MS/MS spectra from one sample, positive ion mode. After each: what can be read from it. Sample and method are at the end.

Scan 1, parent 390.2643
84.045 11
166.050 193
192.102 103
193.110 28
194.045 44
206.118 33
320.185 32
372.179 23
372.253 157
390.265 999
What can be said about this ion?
Composition C23H36NO4+; not identified further. Confidence 0.95. Retention time: 213 s.
Peak formulas, by exact mass: 84.045 C4H6NO+; 166.050 C8H8NO3+; 192.102 C11H14NO2+; 193.110 C11H15NO2+•; 194.045 C9H8NO4+; 206.118 C12H16NO2+; 320.185 C18H26NO4+; 372.253 C23H34NO3+; 390.265 C23H36NO4+ (precursor)

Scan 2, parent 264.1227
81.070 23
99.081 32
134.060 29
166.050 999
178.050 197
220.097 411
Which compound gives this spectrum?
Composition C14H18NO4+; not identified further. Confidence 0.98. Retention time: 236 s.
Peak formulas, by exact mass: 166.050 C8H8NO3+; 178.050 C9H8NO3+; 220.097 C12H14NO3+

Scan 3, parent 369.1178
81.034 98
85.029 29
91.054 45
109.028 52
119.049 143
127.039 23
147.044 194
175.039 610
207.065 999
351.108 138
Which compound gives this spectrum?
Composition C17H21O9+; not identified further. Likely class: Cinnamic acids and derivatives. Confidence 1.00. Retention time: 188 s.
Peak formulas, by exact mass: 81.034 C5H5O+; 91.054 C7H7+; 109.028 C6H5O2+; 119.049 C8H7O+; 147.044 C9H7O2+; 175.039 C10H7O3+; 207.065 C11H11O4+; 351.108 C17H19O8+

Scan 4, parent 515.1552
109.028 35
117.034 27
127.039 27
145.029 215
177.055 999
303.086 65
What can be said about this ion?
Best ion formula, uncertain: C26H27O11+. Likely class: Cinnamic acids and derivatives. Confidence 0.90. Retention time: 224 s.
Peak formulas, by exact mass: 145.029 C9H5O2+; 177.055 C10H9O3+; 303.086 C16H15O6+

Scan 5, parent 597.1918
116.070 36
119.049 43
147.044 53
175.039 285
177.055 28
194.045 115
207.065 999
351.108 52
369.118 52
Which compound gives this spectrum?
Likely formula C26H29NO14 ([M+NH4]+, ion C26H33N2O14+). Confidence 0.92. Retention time: 191 s.
Peak formulas, by exact mass: 119.049 C8H7O+; 147.044 C9H7O2+; 175.039 C10H7O3+; 194.045 C9H8NO4+; 207.065 C11H11O4+; 351.108 C17H19O8+; 369.118 C17H21O9+

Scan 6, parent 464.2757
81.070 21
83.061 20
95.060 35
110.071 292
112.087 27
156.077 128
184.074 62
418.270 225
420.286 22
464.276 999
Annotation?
Likely formula C24H37N3O6 ([M+H]+, ion C24H38N3O6+). Likely class: Carboxylic acids and derivatives. Confidence 0.85. Retention time: 189 s.
Peak formulas, by exact mass: 81.070 C6H9+; 83.061 C4H7N2+; 95.060 C5H7N2+; 110.071 C5H8N3+; 112.087 C5H10N3+; 156.077 C6H10N3O2+; 184.074 C9H12O4+•; 418.270 C23H36N3O4+; 420.286 C23H38N3O4+; 464.276 C24H38N3O6+ (precursor)

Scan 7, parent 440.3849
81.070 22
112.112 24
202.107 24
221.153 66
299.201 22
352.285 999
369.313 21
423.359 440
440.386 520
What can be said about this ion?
Likely formula C25H49N3O3 ([M+H]+, ion C25H50N3O3+). Confidence 0.82. Retention time: 215 s.
Peak formulas, by exact mass: 221.153 C14H21O2+; 352.285 C21H38NO3+; 423.359 C25H47N2O3+; 440.386 C25H50N3O3+ (precursor)

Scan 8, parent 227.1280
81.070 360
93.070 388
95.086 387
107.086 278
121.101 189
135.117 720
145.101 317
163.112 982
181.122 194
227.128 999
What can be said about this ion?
Composition C12H19O4+; not identified further. Confidence 1.00. Retention time: 202 s.
Peak formulas, by exact mass: 81.070 C6H9+; 93.070 C7H9+; 95.086 C7H11+; 107.086 C8H11+; 121.101 C9H13+; 135.117 C10H15+; 145.101 C11H13+; 163.112 C11H15O+; 181.122 C11H17O2+; 227.128 C12H19O4+ (precursor)

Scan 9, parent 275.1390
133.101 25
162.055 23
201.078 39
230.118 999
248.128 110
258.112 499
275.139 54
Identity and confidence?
Best ion formula, uncertain: C15H19N2O3+. This ion alone may not settle the call. Confidence 0.85. Retention time: 213 s.
Peak formulas, by exact mass: 230.118 C14H16NO2+; 248.128 C14H18NO3+; 258.112 C15H16NO3+; 275.139 C15H19N2O3+ (precursor)

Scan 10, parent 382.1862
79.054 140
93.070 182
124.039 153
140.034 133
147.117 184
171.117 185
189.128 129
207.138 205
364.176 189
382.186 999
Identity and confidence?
Best ion formula, uncertain: C19H28NO7+. Confidence 0.81. Retention time: 192 s.
Peak formulas, by exact mass: 79.054 C6H7+; 93.070 C7H9+; 124.039 C6H6NO2+; 140.034 C6H6NO3+; 147.117 C11H15+; 171.117 C13H15+; 189.128 C13H17O+; 207.138 C13H19O2+; 364.176 C19H26NO6+; 382.186 C19H28NO7+ (precursor)

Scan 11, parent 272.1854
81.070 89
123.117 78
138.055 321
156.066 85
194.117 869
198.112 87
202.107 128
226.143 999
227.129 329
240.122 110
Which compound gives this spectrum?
Best ion formula, uncertain: C14H26NO4+. Confidence 0.80. Retention time: 202 s.
Candidates for C14H25NO4 [M+H]+, with the chance of each: CCOC(=O)C1C(C(=O)OCC)C(C)(C)C1N(C)C 13%; other 87%
Peak formulas, by exact mass: 81.070 C6H9+; 123.117 C9H15+; 138.055 C7H8NO2+; 156.066 C7H10NO3+; 194.117 C11H16NO2+; 198.112 C10H16NO3+; 202.107 C9H16NO4+; 226.143 C12H20NO3+; 227.129 C12H19O4+

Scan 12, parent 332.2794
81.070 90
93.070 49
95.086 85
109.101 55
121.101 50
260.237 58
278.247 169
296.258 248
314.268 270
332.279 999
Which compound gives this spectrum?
Likely formula C18H37NO4 ([M+H]+, ion C18H38NO4+). Confidence 0.86. Retention time: 204 s.
Peak formulas, by exact mass: 81.070 C6H9+; 93.070 C7H9+; 95.086 C7H11+; 109.101 C8H13+; 121.101 C9H13+; 260.237 C18H30N+; 278.247 C18H32NO+; 296.258 C18H34NO2+; 314.268 C18H36NO3+; 332.279 C18H38NO4+ (precursor)

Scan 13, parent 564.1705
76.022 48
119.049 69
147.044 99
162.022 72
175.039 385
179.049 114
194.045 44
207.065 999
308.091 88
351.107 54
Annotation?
Composition C26H30NO13+; not identified further. Confidence 1.00. Retention time: 190 s.
Peak formulas, by exact mass: 119.049 C8H7O+; 147.044 C9H7O2+; 175.039 C10H7O3+; 179.049 C13H7O+; 194.045 C9H8NO4+; 207.065 C11H11O4+; 308.091 C18H14NO4+; 351.107 C17H19O8+

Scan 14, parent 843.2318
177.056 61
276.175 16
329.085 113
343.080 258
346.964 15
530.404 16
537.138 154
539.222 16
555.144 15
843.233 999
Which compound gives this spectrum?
Smiglaside C (Not validated), COc1cc(C=CC(=O)OCC2OC(CO)(OC3OC(COC(C)=O)C(OC(C)=O)C(O)C3OC(C)=O)C(OC(=O)C=Cc3ccc(O)c(OC)c3)C2O)ccc1O or a close isomer (C38H44O20, [M+Na]+). Likely class: Carboxylic acids and derivatives. Confidence 0.93. Retention time: 224 s.
Candidates for C38H44O20 [M+Na]+, with the chance of each: Smiglaside C (Not validated), COc1cc(C=CC(=O)OCC2OC(CO)(OC3OC(COC(C)=O)C(OC(C)=O)C(O)C3OC(C)=O)C(OC(=O)C=Cc3ccc(O)c(OC)c3)C2O)ccc1O 41%; COc1cc(C=CC(=O)OCC2OC(COC(C)=O)(OC3OC(COC(C)=O)C(O)C(O)C3OC(C)=O)C(OC(=O)C=Cc3ccc(O)c(OC)c3)C2O)ccc1O 4%; other 55%
Peak formulas, by exact mass: 343.080 C16H16NaO7+; 843.233 C38H44NaO20+ (precursor)

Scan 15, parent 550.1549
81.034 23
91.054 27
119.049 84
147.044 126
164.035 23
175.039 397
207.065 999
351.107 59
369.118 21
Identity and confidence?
Composition C25H28NO13+; not identified further. Confidence 0.96. Retention time: 189 s.
Peak formulas, by exact mass: 119.049 C8H7O+; 147.044 C9H7O2+; 175.039 C10H7O3+; 207.065 C11H11O4+; 351.107 C17H19O8+

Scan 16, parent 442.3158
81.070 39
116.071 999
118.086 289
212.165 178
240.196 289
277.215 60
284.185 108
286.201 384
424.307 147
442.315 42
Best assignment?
Best ion formula, uncertain: C24H44NO6+. Confidence 0.82. Retention time: 234 s.
Peak formulas, by exact mass: 116.071 C5H10NO2+; 118.086 C5H12NO2+; 212.165 C12H22NO2+; 240.196 C14H26NO2+; 277.215 C18H29O2+; 284.185 C15H26NO4+; 286.201 C15H28NO4+; 424.307 C24H42NO5+; 442.315 C24H44NO6+ (precursor)

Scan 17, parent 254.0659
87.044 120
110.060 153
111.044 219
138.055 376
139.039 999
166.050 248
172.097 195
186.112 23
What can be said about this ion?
Best ion formula, uncertain: C11H12NO6+. Confidence 0.58. Retention time: 184 s.
Peak formulas, by exact mass: 87.044 C4H7O2+; 110.060 C6H8NO+; 111.044 C6H7O2+; 138.055 C7H8NO2+; 139.039 C7H7O3+; 166.050 C8H8NO3+

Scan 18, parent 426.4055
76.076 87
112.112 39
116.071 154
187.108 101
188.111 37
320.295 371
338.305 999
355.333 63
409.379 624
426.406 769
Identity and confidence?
Likely formula C25H51N3O2 ([M+H]+, ion C25H52N3O2+). Confidence 0.87. Retention time: 212 s.
Candidates for C25H51N3O2 [M+H]+, with the chance of each: CCCCCCCCCC(=O)CCCCCCCC(=O)NCCCNCCCCN (in silico) 9%; CCCCCCCCCCC(=O)CCCCCCC(=O)NCCCNCCCCN (in silico) 4%; other 87%
Peak formulas, by exact mass: 76.076 C3H10NO+; 116.071 C5H10NO2+; 338.305 C21H40NO2+; 355.333 C21H43N2O2+; 409.379 C25H49N2O2+; 426.406 C25H52N3O2+ (precursor)

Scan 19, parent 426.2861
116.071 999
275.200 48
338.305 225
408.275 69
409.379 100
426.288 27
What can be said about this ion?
Best ion formula, uncertain: C23H40NO6+. Confidence 0.70. Retention time: 196 s.
Peak formulas, by exact mass: 116.071 C5H10NO2+; 275.200 C18H27O2+; 338.305 C21H40NO2+; 408.275 C23H38NO5+; 426.288 C23H40NO6+ (precursor)

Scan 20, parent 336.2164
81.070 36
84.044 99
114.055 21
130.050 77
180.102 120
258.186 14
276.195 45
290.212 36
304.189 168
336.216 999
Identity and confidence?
Composition C19H30NO4+; not identified further. Confidence 0.99. Retention time: 199 s.
Candidates for C19H29NO4 [M+H]+, with the chance of each: COC1CCC2CC3C4CC5OCOC5CC4CCN3CC2C1=O 18%; other 82%
Peak formulas, by exact mass: 81.070 C6H9+; 84.044 C4H6NO+; 114.055 C5H8NO2+; 130.050 C5H8NO3+; 180.102 C10H14NO2+; 258.186 C17H24NO+; 276.195 C17H26NO2+; 290.212 C18H28NO2+; 304.189 C18H26NO3+; 336.216 C19H30NO4+ (precursor)

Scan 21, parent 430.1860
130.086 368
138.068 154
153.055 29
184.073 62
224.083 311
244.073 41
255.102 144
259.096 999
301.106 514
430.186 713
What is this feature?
The ion is best explained as C23H28NO7+. Retention time: 190 s.
Peak formulas, by exact mass: 130.086 C6H12NO2+; 138.068 C8H10O2+•; 224.083 C15H12O2+•; 255.102 C16H15O3+; 259.096 C15H15O4+; 301.106 C17H17O5+; 430.186 C23H28NO7+ (precursor)

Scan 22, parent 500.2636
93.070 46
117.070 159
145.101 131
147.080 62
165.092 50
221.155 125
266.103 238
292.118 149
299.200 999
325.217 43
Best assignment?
Composition C28H38NO7+; not identified further. Confidence 0.94. Retention time: 235 s.
Peak formulas, by exact mass: 93.070 C7H9+; 117.070 C9H9+; 145.101 C11H13+; 147.080 C10H11O+; 165.092 C10H13O2+; 221.155 C14H21O2+; 266.103 C13H16NO5+; 292.118 C15H18NO5+; 299.200 C20H27O2+; 325.217 C22H29O2+

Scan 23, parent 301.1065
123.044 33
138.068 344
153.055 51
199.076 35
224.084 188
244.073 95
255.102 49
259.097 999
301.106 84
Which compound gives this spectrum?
Composition C17H17O5+; not identified further. Confidence 0.99. Retention time: 227 s.
Peak formulas, by exact mass: 138.068 C8H10O2+•; 153.055 C8H9O3+; 224.084 C15H12O2+•; 255.102 C16H15O3+; 259.097 C15H15O4+; 301.106 C17H17O5+ (precursor)

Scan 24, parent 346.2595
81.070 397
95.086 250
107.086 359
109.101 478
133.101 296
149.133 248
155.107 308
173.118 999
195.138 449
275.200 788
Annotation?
Likely formula C18H32O5 ([M+NH4]+, ion C18H36NO5+). Likely class: Fatty Acyls. Confidence 0.99. Retention time: 214 s.
Peak formulas, by exact mass: 81.070 C6H9+; 95.086 C7H11+; 107.086 C8H11+; 109.101 C8H13+; 133.101 C10H13+; 149.133 C11H17+; 155.107 C9H15O2+; 173.118 C9H17O3+; 275.200 C18H27O2+

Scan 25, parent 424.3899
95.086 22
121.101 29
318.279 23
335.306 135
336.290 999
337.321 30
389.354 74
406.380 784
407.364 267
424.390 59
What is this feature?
Likely formula C25H49N3O2 ([M+H]+, ion C25H50N3O2+). Confidence 0.89. Retention time: 221 s.
Peak formulas, by exact mass: 335.306 C21H39N2O+; 336.290 C21H38NO2+; 389.354 C25H45N2O+; 406.380 C25H48N3O+; 407.364 C25H47N2O2+; 424.390 C25H50N3O2+ (precursor)

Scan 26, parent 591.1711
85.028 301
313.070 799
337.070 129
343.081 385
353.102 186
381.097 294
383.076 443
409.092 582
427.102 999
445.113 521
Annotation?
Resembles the [M+H]+ spectrum of a known compound (CC1OC(c2c(O)cc3oc(-c4ccc(O)cc4)cc(=O)c3c2O)C(OC2OC(C)C(O)C(O)C2O)C(O)C1=O, m/z 561.1603); the precursor differs by +CH2O. 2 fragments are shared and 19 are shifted. Ion C28H31O14+, neutral C28H30O14. The formula is firmer than the structure. Retention time: 183 s.
Peak formulas, by exact mass: 85.028 C4H5O2+; 313.070 C17H13O6+; 337.070 C19H13O6+; 343.081 C18H15O7+; 353.102 C20H17O6+; 381.097 C21H17O7+; 383.076 C20H15O8+; 409.092 C22H17O8+; 427.102 C22H19O9+; 445.113 C22H21O10+

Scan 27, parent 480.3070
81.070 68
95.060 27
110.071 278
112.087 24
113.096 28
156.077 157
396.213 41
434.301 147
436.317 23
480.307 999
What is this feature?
Best formula C25H41N3O6 as [M+H]+; not identified further. Retention time: 195 s.
Peak formulas, by exact mass: 81.070 C6H9+; 95.060 C5H7N2+; 110.071 C5H8N3+; 112.087 C5H10N3+; 113.096 C7H13O+; 156.077 C6H10N3O2+; 396.213 C19H30N3O6+; 434.301 C24H40N3O4+; 436.317 C24H42N3O4+; 480.307 C25H42N3O6+ (precursor)

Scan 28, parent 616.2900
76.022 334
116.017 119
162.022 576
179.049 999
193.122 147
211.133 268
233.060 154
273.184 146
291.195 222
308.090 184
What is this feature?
Likely formula C28H45N3O10S ([M+H]+, ion C28H46N3O10S+). Likely class: Carboxylic acids and derivatives. Confidence 0.94. Retention time: 209 s.
Peak formulas, by exact mass: 76.022 C2H6NS+; 116.017 C4H6NOS+; 162.022 C5H8NO3S+; 193.122 C12H17O2+; 211.133 C12H19O3+; 273.184 C18H25O2+; 291.195 C18H27O3+

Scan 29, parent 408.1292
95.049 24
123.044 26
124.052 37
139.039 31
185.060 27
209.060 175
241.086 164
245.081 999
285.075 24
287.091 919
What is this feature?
Best ion formula, uncertain: C19H22NO9+. Confidence 0.86. Retention time: 204 s.
Peak formulas, by exact mass: 209.060 C14H9O2+; 241.086 C15H13O3+; 245.081 C14H13O4+; 287.091 C16H15O5+

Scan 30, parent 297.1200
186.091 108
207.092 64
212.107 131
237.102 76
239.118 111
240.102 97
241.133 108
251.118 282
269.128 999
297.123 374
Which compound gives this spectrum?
Unassigned. Retention time: 200 s.

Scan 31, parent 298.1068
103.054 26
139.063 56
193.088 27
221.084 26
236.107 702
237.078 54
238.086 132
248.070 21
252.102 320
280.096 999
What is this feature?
Best ion formula, uncertain: C17H16NO4+. Confidence 0.57. Retention time: 196 s.
Peak formulas, by exact mass: 236.107 C16H14NO+; 238.086 C15H12NO2+; 252.102 C16H14NO2+; 280.096 C17H14NO3+

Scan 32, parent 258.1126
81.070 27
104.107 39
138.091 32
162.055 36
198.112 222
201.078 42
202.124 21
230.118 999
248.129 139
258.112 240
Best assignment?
Best ion formula, uncertain: C15H16NO3+. Confidence 0.88. Retention time: 213 s.
Peak formulas, by exact mass: 230.118 C14H16NO2+; 258.112 C15H16NO3+ (precursor)

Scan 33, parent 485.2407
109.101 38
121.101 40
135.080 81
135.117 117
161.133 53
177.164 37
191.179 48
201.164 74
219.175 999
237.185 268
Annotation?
Composition C24H37O10+; not identified further. Likely class: Prenol lipids. Confidence 0.98. Retention time: 182 s.
Peak formulas, by exact mass: 121.101 C9H13+; 135.080 C9H11O+; 135.117 C10H15+; 161.133 C12H17+; 191.179 C14H23+; 201.164 C15H21+; 219.175 C15H23O+; 237.185 C15H25O2+

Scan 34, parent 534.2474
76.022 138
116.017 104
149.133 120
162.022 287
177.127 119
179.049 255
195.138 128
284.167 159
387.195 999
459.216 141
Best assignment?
Likely formula C23H39N3O9S ([M+H]+, ion C23H40N3O9S+). Likely class: Carboxylic acids and derivatives. Confidence 0.94. Retention time: 200 s.
Peak formulas, by exact mass: 76.022 C2H6NS+; 116.017 C4H6NOS+; 149.133 C11H17+; 162.022 C5H8NO3S+; 177.127 C12H17O+; 195.138 C12H19O2+; 284.167 C15H26NO2S+; 387.195 C18H31N2O5S+; 459.216 C21H35N2O7S+

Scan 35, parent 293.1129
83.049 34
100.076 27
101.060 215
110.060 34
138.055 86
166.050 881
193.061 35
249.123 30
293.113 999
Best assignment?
Formula C14H16N2O5 ([M+H]+), rings plus double bonds: 8. No structure assigned. Retention time: 227 s.
Peak formulas, by exact mass: 101.060 C5H9O2+; 138.055 C7H8NO2+; 166.050 C8H8NO3+; 193.061 C9H9N2O3+; 293.113 C14H17N2O5+ (precursor)

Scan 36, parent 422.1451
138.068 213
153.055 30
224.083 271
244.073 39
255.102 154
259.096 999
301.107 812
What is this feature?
Best ion formula, uncertain: C20H24NO9+. Confidence 0.61. Retention time: 227 s.
Peak formulas, by exact mass: 138.068 C8H10O2+•; 224.083 C15H12O2+•; 255.102 C16H15O3+; 259.096 C15H15O4+; 301.107 C17H17O5+

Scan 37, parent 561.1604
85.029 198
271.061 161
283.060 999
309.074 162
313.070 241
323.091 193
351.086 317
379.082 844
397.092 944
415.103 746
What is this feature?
cassiaoccidentalin A, CC1OC(c2c(O)cc3oc(-c4ccc(O)cc4)cc(=O)c3c2O)C(OC2OC(C)C(O)C(O)C2O)C(=O)C1O or a close isomer (C27H28O13, [M+H]+). Likely class: Flavonoids. Confidence 0.90. Retention time: 186 s.
Candidates for C27H28O13 [M+H]+, with the chance of each: cassiaoccidentalin A, CC1OC(c2c(O)cc3oc(-c4ccc(O)cc4)cc(=O)c3c2O)C(OC2OC(C)C(O)C(O)C2O)C(=O)C1O 16%; CC1OC(c2c(O)cc(O)c3c(=O)cc(-c4ccc(O)cc4)oc23)C(OC2OC(C)C(O)C(O)C2O)C(=O)C1O 4%; other 80%
Peak formulas, by exact mass: 85.029 C4H5O2+; 271.061 C15H11O5+; 283.060 C16H11O5+; 313.070 C17H13O6+; 323.091 C19H15O5+; 351.086 C20H15O6+; 379.082 C21H15O7+; 397.092 C21H17O8+; 415.103 C21H19O9+

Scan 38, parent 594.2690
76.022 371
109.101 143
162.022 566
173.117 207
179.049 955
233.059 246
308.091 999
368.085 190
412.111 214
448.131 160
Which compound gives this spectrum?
Likely formula C25H43N3O11S ([M+H]+, ion C25H44N3O11S+). Likely class: Carboxylic acids and derivatives. Confidence 0.93. Retention time: 185 s.
Peak formulas, by exact mass: 76.022 C2H6NS+; 109.101 C8H13+; 162.022 C5H8NO3S+; 173.117 C9H17O3+

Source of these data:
Species: Zea mays, Bacillus subtilis
MS platform: Q-Exactive
Preparation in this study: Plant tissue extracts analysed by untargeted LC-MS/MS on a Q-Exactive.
Material: sprout
Time: time point T4
Title: Corn Time Laps II
